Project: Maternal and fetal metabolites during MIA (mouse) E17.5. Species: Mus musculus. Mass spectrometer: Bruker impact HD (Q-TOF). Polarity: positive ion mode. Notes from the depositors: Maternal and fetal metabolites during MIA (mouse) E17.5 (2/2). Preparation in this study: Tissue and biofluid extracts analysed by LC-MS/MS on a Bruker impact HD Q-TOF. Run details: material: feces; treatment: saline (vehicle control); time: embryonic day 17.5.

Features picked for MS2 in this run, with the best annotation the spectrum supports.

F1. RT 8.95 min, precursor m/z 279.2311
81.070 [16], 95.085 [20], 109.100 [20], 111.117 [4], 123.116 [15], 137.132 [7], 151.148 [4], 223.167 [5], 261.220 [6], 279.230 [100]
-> [M+H]+ of C18H30O2. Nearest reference: FA 18:3; the fit is partial.
Annotated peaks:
  81.070 = C6H9+
  95.085 = C7H11+
  109.100 = C8H13+
  123.116 = C9H15+
  137.132 = C10H17+
  151.148 = C11H19+
  223.167 = C14H23O2+ (loss of C4H8)
  261.220 = C18H29O+ (loss of H2O)
  279.230 = C18H31O2+ (precursor)

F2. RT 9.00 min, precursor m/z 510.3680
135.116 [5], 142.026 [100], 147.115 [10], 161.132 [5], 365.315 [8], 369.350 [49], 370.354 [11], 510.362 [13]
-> [M+H]+ of C29H52NO4P; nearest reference CC(C)CCCC(C)C1CCC2C3CC=C4CC(OP(=O)(O)OCCN)CCC4(C)C3CCC12C, or a close isomer.
Annotated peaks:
  135.116 = C10H15+
  142.026 = C2H9NO4P+
  147.115 = C11H15+
  161.132 = C12H17+
  369.350 = C27H45+

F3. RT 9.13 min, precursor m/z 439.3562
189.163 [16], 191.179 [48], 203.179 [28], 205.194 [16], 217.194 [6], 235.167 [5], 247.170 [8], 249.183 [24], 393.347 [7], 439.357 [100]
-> Composition C30H47O2+; not identified further. Class: Prenol lipids.
Annotated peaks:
  189.163 = C14H21+
  191.179 = C14H23+
  203.179 = C15H23+
  205.194 = C15H25+
  217.194 = C16H25+
  235.167 = C15H23O2+
  247.170 = C16H23O2+
  249.183 = C16H25O2+
  393.347 = C29H45+ (loss of CH2O2)
  439.357 = C30H47O2+ (precursor)

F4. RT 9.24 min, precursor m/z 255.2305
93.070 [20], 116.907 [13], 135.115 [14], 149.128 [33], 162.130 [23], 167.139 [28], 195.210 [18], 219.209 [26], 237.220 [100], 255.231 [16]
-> Composition C16H31O2+; not identified further.
Annotated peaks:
  93.070 = C7H9+
  195.210 = C14H27+ (loss of C2H4O2)
  219.209 = C16H27+ (loss of 2 H2O)
  237.220 = C16H29O+ (loss of H2O)
  255.231 = C16H31O2+ (precursor)

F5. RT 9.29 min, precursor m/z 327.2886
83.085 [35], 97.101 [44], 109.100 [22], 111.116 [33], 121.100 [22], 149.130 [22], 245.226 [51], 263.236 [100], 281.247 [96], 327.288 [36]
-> Composition C20H39O3+; not identified further. Class: Fatty Acyls.
Annotated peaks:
  83.085 = C6H11+
  97.101 = C7H13+
  109.100 = C8H13+
  111.116 = C8H15+
  121.100 = C9H13+
  245.226 = C18H29+ (loss of C2H10O3)
  263.236 = C18H31O+ (loss of C2H8O2)
  281.247 = C18H33O2+ (loss of C2H6O)
  327.288 = C20H39O3+ (precursor)

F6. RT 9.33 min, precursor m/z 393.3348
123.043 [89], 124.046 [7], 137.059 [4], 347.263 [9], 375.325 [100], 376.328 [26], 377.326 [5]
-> Likely formula C25H44O3 ([M+H]+, ion C25H45O3+).
Annotated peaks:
  123.043 = C7H7O2+
  137.059 = C8H9O2+
  375.325 = C25H43O2+ (loss of H2O)

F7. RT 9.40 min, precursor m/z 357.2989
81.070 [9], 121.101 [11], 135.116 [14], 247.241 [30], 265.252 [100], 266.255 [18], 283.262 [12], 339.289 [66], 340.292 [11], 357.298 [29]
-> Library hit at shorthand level: MG 18:1 | C21H40O4 | [M+H]+. The chain is known only by its carbons and double bonds. Class: monoacylglycerol.
Annotated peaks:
  81.070 = C6H9+
  121.101 = C9H13+
  135.116 = C10H15+
  247.241 = C18H31+
  265.252 = C18H33O+ (loss of C3H8O3)
  283.262 = C18H35O2+ (loss of C3H6O2)
  339.289 = C21H39O3+ (loss of H2O)
  357.298 = C21H41O4+ (precursor)

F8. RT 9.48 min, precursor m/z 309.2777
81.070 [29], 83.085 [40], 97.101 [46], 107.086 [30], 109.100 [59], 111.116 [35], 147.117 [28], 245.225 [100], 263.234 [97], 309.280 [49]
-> Likely formula C20H36O2 ([M+H]+, ion C20H37O2+). Class: Fatty Acyls.
Annotated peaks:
  81.070 = C6H9+
  83.085 = C6H11+
  97.101 = C7H13+
  109.100 = C8H13+
  111.116 = C8H15+
  147.117 = C11H15+
  245.225 = C18H29+ (loss of C2H8O2)
  263.234 = C18H31O+ (loss of C2H6O)
  309.280 = C20H37O2+ (precursor)

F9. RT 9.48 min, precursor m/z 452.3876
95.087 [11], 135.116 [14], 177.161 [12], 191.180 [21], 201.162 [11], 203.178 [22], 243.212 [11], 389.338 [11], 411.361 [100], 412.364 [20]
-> Composition C31H50NO+; not identified further. This ion alone may not settle the call.
Annotated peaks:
  135.116 = C10H15+
  201.162 = C15H21+
  203.178 = C15H23+
  411.361 = C29H47O+ (loss of C2H3N)

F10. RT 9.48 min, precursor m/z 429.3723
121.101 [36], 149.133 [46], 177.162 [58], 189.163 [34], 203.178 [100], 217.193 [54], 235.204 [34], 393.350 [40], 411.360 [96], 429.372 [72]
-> Composition C29H49O2+; not identified further.
Annotated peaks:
  121.101 = C9H13+
  177.162 = C13H21+
  189.163 = C14H21+
  203.178 = C15H23+
  217.193 = C16H25+
  235.204 = C16H27O+
  393.350 = C29H45+ (loss of 2 H2O)
  411.360 = C29H47O+ (loss of H2O)
  429.372 = C29H49O2+ (precursor)

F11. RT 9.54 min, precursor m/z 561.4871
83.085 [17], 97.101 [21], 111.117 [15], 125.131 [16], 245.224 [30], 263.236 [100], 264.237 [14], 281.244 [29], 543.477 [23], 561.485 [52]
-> Composition C36H65O4+; not identified further. Class: Fatty Acyls.
Annotated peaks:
  83.085 = C6H11+
  97.101 = C7H13+
  111.117 = C8H15+
  125.131 = C9H17+
  245.224 = C18H29+
  263.236 = C18H31O+
  543.477 = C36H63O3+ (loss of H2O)
  561.485 = C36H65O4+ (precursor)

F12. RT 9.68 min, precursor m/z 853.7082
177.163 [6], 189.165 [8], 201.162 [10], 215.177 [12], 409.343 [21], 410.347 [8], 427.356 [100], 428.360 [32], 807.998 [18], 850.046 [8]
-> Composition C58H93O4+; not identified further.
Annotated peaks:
  177.163 = C13H21+
  201.162 = C15H21+
  215.177 = C16H23+
  409.343 = C29H45O+
  427.356 = C29H47O2+

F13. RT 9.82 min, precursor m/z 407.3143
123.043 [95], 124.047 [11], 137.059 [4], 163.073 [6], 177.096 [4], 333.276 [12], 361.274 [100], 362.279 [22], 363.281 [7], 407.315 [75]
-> Likely formula C25H42O4 ([M+H]+, ion C25H43O4+).
Annotated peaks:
  123.043 = C7H7O2+
  137.059 = C8H9O2+
  333.276 = C22H37O2+ (loss of C3H6O2)
  361.274 = C23H37O3+ (loss of C2H6O)
  407.315 = C25H43O4+ (precursor)

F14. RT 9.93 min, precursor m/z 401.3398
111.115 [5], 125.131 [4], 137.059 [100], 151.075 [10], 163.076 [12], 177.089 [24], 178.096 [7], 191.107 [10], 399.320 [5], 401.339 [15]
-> Composition C27H45O2+; not identified further.
Annotated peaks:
  125.131 = C9H17+
  137.059 = C8H9O2+
  151.075 = C9H11O2+
  177.089 = C11H13O2+
  191.107 = C12H15O2+
  401.339 = C27H45O2+ (precursor)
Structure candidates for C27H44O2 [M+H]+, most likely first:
  CC(=CCCC1(C)CCc2cc(O)cc(C)c2O1)CCCC(C)CCCC(C)C: 0.30
  other: 0.70

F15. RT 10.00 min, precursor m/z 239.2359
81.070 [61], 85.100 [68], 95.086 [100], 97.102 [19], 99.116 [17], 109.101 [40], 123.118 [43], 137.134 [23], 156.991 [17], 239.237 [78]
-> Composition C16H31O+; not identified further. Class: Fatty Acyls. May be an in-source fragment.
Annotated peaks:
  81.070 = C6H9+
  85.100 = C6H13+
  95.086 = C7H11+
  97.102 = C7H13+
  99.116 = C7H15+
  109.101 = C8H13+
  239.237 = C16H31O+ (precursor)

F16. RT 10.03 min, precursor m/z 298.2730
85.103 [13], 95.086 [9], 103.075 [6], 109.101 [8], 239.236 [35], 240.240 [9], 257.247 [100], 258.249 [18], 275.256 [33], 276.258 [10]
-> Composition C18H36NO2+; not identified further.
Annotated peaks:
  95.086 = C7H11+
  103.075 = C5H11O2+
  109.101 = C8H13+
  239.236 = C16H31O+ (loss of C2H5NO)
  257.247 = C16H33O2+ (loss of C2H3N)

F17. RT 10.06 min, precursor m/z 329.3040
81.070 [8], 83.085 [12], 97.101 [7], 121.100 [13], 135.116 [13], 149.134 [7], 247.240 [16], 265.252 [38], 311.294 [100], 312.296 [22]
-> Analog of MG 18:1; mass difference -27.9949, -CO. (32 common, 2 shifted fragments) Likely C20H40O3, observed as [M+H]+. The formula is firmer than the structure.
Annotated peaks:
  81.070 = C6H9+
  83.085 = C6H11+
  97.101 = C7H13+
  121.100 = C9H13+
  135.116 = C10H15+
  247.240 = C18H31+ (loss of C2H10O3)
  265.252 = C18H33O+ (loss of C2H8O2)
  311.294 = C20H39O2+ (loss of H2O)

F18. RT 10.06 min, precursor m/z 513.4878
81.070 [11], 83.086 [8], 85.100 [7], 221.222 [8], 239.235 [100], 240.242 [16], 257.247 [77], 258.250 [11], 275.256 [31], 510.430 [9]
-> Composition C32H65O4+; not identified further.
Annotated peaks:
  81.070 = C6H9+
  83.086 = C6H11+
  85.100 = C6H13+
  239.235 = C16H31O+
  257.247 = C16H33O2+
  275.256 = C16H35O3+

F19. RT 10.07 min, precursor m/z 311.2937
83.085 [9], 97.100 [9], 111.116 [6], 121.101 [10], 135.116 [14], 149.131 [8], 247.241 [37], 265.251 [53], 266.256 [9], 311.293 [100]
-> FA 18:1 ethyl ester, C20H38O2, [M+H]+ (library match). The chain is known only by its carbons and double bonds. Belongs to fatty acid ester. Co-elutes with F17, which gives this ion as a fragment: possibly formed in the source.
Annotated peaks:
  83.085 = C6H11+
  97.100 = C7H13+
  111.116 = C8H15+
  121.101 = C9H13+
  135.116 = C10H15+
  149.131 = C11H17+
  247.241 = C18H31+ (loss of C2H8O2)
  265.251 = C18H33O+ (loss of C2H6O)
  311.293 = C20H39O2+ (precursor)

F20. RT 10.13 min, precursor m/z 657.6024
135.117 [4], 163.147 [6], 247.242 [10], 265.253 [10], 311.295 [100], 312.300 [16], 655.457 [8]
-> Composition C40H81O6+; not identified further. Class: Fatty Acyls.
Annotated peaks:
  135.117 = C10H15+
  163.147 = C12H19+
  247.242 = C18H31+
  265.253 = C18H33O+
  311.295 = C20H39O2+

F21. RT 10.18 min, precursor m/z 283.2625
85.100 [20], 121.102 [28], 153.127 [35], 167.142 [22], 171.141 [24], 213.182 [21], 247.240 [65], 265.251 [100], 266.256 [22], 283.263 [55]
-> Composition C18H35O2+; not identified further.
Annotated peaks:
  85.100 = C6H13+
  121.102 = C9H13+
  153.127 = C10H17O+
  167.142 = C11H19O+
  247.240 = C18H31+ (loss of 2 H2O)
  265.251 = C18H33O+ (loss of H2O)
  283.263 = C18H35O2+ (precursor)

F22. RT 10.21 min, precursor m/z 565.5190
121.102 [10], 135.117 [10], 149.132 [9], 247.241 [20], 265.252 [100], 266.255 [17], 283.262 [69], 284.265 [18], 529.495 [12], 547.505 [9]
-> Composition C36H69O4+; not identified further. Class: Fatty Acyls.
Annotated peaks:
  149.132 = C11H17+
  247.241 = C18H31+
  265.252 = C18H33O+
  283.262 = C18H35O2+
  529.495 = C36H65O2+ (loss of 2 H2O)
  547.505 = C36H67O3+ (loss of H2O)

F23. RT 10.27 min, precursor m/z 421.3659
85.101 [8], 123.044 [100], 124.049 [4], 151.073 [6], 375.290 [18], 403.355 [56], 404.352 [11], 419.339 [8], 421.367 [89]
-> Likely formula C27H48O3 ([M+H]+, ion C27H49O3+).
Annotated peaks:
  85.101 = C6H13+
  123.044 = C7H7O2+
  403.355 = C27H47O2+ (loss of H2O)
  421.367 = C27H49O3+ (precursor)

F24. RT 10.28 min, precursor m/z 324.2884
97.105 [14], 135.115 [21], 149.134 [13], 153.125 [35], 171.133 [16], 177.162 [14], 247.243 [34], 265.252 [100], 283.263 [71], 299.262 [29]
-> Composition C20H38NO2+; not identified further.
Annotated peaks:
  135.115 = C10H15+
  177.162 = C13H21+
  265.252 = C18H33O+ (loss of C2H5NO)
  283.263 = C18H35O2+ (loss of C2H3N)

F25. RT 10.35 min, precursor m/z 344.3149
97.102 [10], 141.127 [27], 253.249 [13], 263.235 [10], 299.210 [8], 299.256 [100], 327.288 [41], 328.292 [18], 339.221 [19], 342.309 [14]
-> Likely formula C20H38O3 ([M+NH4]+, ion C20H42NO3+).
Annotated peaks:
  141.127 = C9H17O+
  263.235 = C18H31O+ (loss of C2H11NO2)
  299.256 = C18H35O3+ (loss of C2H7N)
  327.288 = C20H39O3+ (loss of NH3)
Structure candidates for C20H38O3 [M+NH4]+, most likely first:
  ethyl 10-oxooctadecanoate, CCCCCCCCC(=O)CCCCCCCCC(=O)OCC: 0.15
  other: 0.85

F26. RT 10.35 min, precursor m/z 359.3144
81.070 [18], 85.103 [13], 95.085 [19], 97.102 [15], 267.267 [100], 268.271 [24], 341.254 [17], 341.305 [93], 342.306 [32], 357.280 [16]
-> Composition C21H43O4+; not identified further. Class: Glycerolipids.
Annotated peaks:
  81.070 = C6H9+
  95.085 = C7H11+
  267.267 = C18H35O+ (loss of C3H8O3)
  341.305 = C21H41O3+ (loss of H2O)

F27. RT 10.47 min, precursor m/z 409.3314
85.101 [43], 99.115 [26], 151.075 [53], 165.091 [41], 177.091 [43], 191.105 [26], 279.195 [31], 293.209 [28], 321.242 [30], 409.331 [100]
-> Level 4: C25H45O4+.
Annotated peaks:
  85.101 = C6H13+
  151.075 = C9H11O2+
  165.091 = C10H13O2+
  177.091 = C11H13O2+
  191.105 = C12H15O2+
  279.195 = C17H27O3+
  293.209 = C18H29O3+
  321.242 = C20H33O3+ (loss of C5H12O)
  409.331 = C25H45O4+ (precursor)

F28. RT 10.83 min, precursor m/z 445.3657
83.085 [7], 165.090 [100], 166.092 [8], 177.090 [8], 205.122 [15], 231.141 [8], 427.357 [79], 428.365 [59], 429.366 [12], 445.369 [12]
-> Composition C29H49O3+; not identified further. Class: Prenol lipids.
Annotated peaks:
  83.085 = C6H11+
  165.090 = C10H13O2+
  177.090 = C11H13O2+
  205.122 = C13H17O2+
  427.357 = C29H47O2+ (loss of H2O)
  428.365 = C29H48O2+•
  445.369 = C29H49O3+ (precursor)

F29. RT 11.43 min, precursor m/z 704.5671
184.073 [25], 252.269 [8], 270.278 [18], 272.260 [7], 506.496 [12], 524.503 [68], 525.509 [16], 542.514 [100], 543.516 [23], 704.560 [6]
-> Likely formula C39H77NO9 ([M+H]+, ion C39H78NO9+). Class: Sphingolipids.
Annotated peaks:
  184.073 = C9H12O4+•
  252.269 = C17H34N+
  270.278 = C17H36NO+
  524.503 = C33H66NO3+
  542.514 = C33H68NO4+
  704.560 = C39H78NO9+ (precursor)

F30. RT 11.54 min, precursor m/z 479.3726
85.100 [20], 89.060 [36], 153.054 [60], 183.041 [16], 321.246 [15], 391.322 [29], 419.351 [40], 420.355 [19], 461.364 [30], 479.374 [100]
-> Likely formula C29H50O5 ([M+H]+, ion C29H51O5+).
Annotated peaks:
  85.100 = C6H13+
  153.054 = C8H9O3+
  419.351 = C27H47O3+ (loss of C2H4O2)
  479.374 = C29H51O5+ (precursor)

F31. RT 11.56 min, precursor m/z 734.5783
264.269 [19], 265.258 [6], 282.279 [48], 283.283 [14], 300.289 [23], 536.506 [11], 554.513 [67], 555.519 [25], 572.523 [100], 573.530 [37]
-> Likely formula C40H79NO10 ([M+H]+, ion C40H80NO10+). Class: Sphingolipids.
Annotated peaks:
  282.279 = C18H36NO+
  300.289 = C18H38NO2+
  554.513 = C34H68NO4+
  572.523 = C34H70NO5+

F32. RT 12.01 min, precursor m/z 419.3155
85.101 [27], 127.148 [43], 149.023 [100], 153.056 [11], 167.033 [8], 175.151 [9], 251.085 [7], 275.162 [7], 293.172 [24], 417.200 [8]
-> Composition C26H43O4+; not identified further. Class: Benzene and substituted derivatives.
Annotated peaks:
  85.101 = C6H13+
  127.148 = C9H19+
  149.023 = C8H5O3+
  167.033 = C8H7O4+
  275.162 = C17H23O3+
  293.172 = C17H25O4+

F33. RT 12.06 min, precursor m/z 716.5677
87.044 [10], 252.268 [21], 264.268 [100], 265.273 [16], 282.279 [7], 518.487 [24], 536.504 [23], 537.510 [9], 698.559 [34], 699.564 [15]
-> Likely formula C40H77NO9 ([M+H]+, ion C40H78NO9+). Class: Sphingolipids.
Annotated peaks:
  87.044 = C4H7O2+
  252.268 = C17H34N+
  264.268 = C18H34N+
  282.279 = C18H36NO+
  536.504 = C34H66NO3+

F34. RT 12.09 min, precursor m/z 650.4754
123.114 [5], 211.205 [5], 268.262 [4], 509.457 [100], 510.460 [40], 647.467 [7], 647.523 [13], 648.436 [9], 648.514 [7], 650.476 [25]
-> Fragments are those of a phosphatidylethanolamine. Mass fits PE 29:0, C34H68NO8P, as [M+H]+. Sum composition; the individual chains are not resolved.
Annotated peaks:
  211.205 = C14H27O+
  268.262 = C17H34NO+
  509.457 = C32H61O4+
  650.476 = C34H69NO8P+ (precursor)

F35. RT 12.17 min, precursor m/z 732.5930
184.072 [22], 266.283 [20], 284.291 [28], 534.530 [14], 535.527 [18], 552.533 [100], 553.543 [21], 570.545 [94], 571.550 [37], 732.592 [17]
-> Likely formula C41H81NO9 ([M+H]+, ion C41H82NO9+).
Annotated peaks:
  184.072 = C9H12O4+•
  266.283 = C18H36N+
  552.533 = C35H70NO3+
  570.545 = C35H72NO4+
  732.592 = C41H82NO9+ (precursor)

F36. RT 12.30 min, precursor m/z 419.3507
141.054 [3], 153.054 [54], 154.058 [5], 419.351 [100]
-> Likely formula C27H46O3 ([M+H]+, ion C27H47O3+).
Annotated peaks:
  141.054 = C7H9O3+
  153.054 = C8H9O3+
  419.351 = C27H47O3+ (precursor)
Structure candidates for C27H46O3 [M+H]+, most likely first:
  CCCCCCCCCCCCCCCCCCCCC1=CC(=O)C=C(OC)C1=O (in silico): 0.08
  COc1c(O)cc(O)cc1CCC(C)CCCC(C)CCCC(C)CCC=C(C)C: 0.04
  other: 0.88

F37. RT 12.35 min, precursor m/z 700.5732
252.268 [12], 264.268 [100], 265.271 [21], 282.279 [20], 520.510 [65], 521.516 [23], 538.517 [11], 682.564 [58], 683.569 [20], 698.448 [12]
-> HexCer 18:1;O2/16:0, C40H77NO8, [M+H]+; hexosylceramide by its class-specific fragments. Double-bond positions are not determined.
Annotated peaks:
  252.268 = C17H34N+
  264.268 = C18H34N+
  282.279 = C18H36NO+
  520.510 = C34H66NO2+
  538.517 = C34H68NO3+

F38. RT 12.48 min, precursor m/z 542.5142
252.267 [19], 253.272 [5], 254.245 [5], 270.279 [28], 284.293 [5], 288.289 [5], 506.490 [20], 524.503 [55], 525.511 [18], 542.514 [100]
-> Likely formula C33H67NO4 ([M+H]+, ion C33H68NO4+). Class: Sphingolipids.
Annotated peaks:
  252.267 = C17H34N+
  254.245 = C16H32NO+
  270.279 = C17H36NO+
  284.293 = C18H38NO+
  288.289 = C17H38NO2+
  506.490 = C33H64NO2+ (loss of 2 H2O)
  524.503 = C33H66NO3+ (loss of H2O)
  542.514 = C33H68NO4+ (precursor)
